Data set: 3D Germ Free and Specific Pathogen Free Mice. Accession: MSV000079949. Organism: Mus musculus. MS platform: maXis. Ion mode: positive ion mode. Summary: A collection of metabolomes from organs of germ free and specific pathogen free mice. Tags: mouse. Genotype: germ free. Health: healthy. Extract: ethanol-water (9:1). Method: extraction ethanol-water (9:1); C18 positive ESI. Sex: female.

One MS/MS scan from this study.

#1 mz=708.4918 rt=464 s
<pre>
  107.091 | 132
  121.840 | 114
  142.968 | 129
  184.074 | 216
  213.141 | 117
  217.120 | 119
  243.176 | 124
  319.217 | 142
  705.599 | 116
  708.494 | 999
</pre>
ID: [M+H]+ of PC O-32:6, C40H70NO7P (rule-based lipid annotation).
Peak formulas, by exact mass: 184.074 C5H15NO4P+ | 708.494 precursor
